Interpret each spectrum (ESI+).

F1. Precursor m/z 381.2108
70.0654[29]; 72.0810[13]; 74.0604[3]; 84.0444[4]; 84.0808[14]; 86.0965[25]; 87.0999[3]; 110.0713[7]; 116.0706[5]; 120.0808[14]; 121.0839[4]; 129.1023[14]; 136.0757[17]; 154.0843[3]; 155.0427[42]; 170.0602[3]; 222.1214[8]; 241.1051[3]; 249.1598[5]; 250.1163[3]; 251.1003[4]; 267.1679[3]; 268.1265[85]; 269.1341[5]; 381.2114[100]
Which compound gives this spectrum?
C16H30N4NaO5+; most likely C16H30N4O5 as [M+Na]+. No structure assigned. Confidence 0.90. Eluted at 2.6 min.
Fragment ions: m/z 381.2114 C16H30N4NaO5+ (precursor); m/z 268.1265 C10H19N3NaO4+ (C6H11NO lost); m/z 251.1003 C10H16N2NaO4+ (C6H14N2O lost); m/z 249.1598 C14H21N2O2+ (C2H9N2NaO3 lost); m/z 222.1214 C9H17N3NaO2+ (C7H13NO3 lost); m/z 155.0427 C4H8N2NaO3+; m/z 136.0757 C8H10NO+; m/z 129.1023 C6H13N2O+; m/z 120.0808 C8H10N+; m/z 116.0706 C5H10NO2+; m/z 110.0713 C5H8N3+; m/z 86.0965 C5H12N+; m/z 84.0808 C5H10N+; m/z 84.0444 C4H6NO+; m/z 74.0604 C3H8NO+; m/z 72.0810 C4H10N+; m/z 70.0654 C4H8N+

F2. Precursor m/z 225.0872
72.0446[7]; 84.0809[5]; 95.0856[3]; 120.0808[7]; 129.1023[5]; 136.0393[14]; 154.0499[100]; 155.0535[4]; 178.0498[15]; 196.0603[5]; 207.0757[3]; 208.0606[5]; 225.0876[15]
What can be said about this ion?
Ion formula C10H13N2O4+; adduct and structure open. Confidence 1.00. Eluted at 2.6 min.
Fragment ions: m/z 225.0876 C10H13N2O4+ (precursor); m/z 208.0606 C10H10NO4+ (NH3 lost); m/z 196.0603 C9H10NO4+ (CH3N lost); m/z 178.0498 C9H8NO3+ (CH5NO lost); m/z 154.0499 C7H8NO3+ (C3H5NO lost); m/z 136.0393 C7H6NO2+ (C3H7NO2 lost); m/z 120.0808 C8H10N+ (C2H3NO4 lost); m/z 84.0809 C5H10N+ (C5H3NO4 lost); m/z 72.0446 C3H6NO+ (C7H7NO3 lost)

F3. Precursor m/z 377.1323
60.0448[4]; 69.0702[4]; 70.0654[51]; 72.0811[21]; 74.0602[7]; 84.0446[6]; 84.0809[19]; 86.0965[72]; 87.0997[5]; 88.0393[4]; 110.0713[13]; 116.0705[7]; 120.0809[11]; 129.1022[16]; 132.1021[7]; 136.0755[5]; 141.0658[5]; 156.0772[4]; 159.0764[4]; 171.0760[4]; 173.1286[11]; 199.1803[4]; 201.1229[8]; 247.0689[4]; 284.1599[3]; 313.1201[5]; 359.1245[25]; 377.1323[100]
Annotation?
C16H22N2NaO7+; most likely C16H22N2O7 as [M+Na]+. No structure assigned. This ion alone may not settle the call. Confidence 0.90. Eluted at 2.6 min.
Fragment ions: m/z 377.1323 C16H22N2NaO7+ (precursor); m/z 247.0689 C10H12N2NaO4+ (C6H10O3 lost); m/z 201.1229 C9H17N2O3+ (C7H5NaO4 lost); m/z 173.1286 C8H17N2O2+; m/z 171.0760 C7H11N2O3+; m/z 159.0764 C6H11N2O3+; m/z 141.0658 C6H9N2O2+; m/z 136.0755 C8H10NO+; m/z 132.1021 C6H14NO2+; m/z 129.1022 C6H13N2O+; m/z 120.0809 C8H10N+; m/z 116.0705 C5H10NO2+; m/z 88.0393 C3H6NO2+; m/z 86.0965 C5H12N+; m/z 84.0809 C5H10N+; m/z 84.0446 C4H6NO+; m/z 74.0602 C3H8NO+; m/z 72.0811 C4H10N+; m/z 70.0654 C4H8N+; m/z 69.0702 C5H9+; m/z 60.0448 C2H6NO+

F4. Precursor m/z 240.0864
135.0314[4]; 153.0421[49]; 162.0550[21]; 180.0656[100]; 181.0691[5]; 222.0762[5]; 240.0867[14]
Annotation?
C11H14NO5+; most likely C11H13NO5 as [M+H]+. No structure assigned. Likely class: Carboxylic acids and derivatives. Confidence 1.00. Eluted at 2.6 min.
Possible structures for C11H13NO5 [M+H]+ (probability): 0.20 COC(=O)C(C)Nc1cc(C(=O)O)ccc1O (in silico); 0.80 other
Fragment ions: m/z 240.0867 C11H14NO5+ (precursor); m/z 222.0762 C11H12NO4+ (H2O lost); m/z 180.0656 C9H10NO3+ (C2H4O2 lost); m/z 162.0550 C9H8NO2+ (C2H6O3 lost); m/z 153.0421 C7H7NO3+•

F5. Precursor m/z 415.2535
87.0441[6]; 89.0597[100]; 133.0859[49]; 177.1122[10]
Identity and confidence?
[M+H]+ of C18H38O10. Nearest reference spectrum Nonaethylene glycol, C(COCCOCCOCCOCCOCCOCCO)OCCOCCO; the fit is partial, so an isomer is as likely. Eluted at 2.6 min.
Fragment ions: m/z 177.1122 C8H17O4+; m/z 133.0859 C6H13O3+; m/z 89.0597 C4H9O2+; m/z 87.0441 C4H7O2+

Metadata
Organism: Homo sapiens
Acquired on: Q Exactive
Preparation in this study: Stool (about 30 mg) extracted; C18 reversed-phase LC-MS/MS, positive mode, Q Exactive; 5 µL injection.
Material: feces
Method: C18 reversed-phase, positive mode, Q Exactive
Clinical group: inflammatory bowel disease
Dataset: SEED - Hyperbaric
Repository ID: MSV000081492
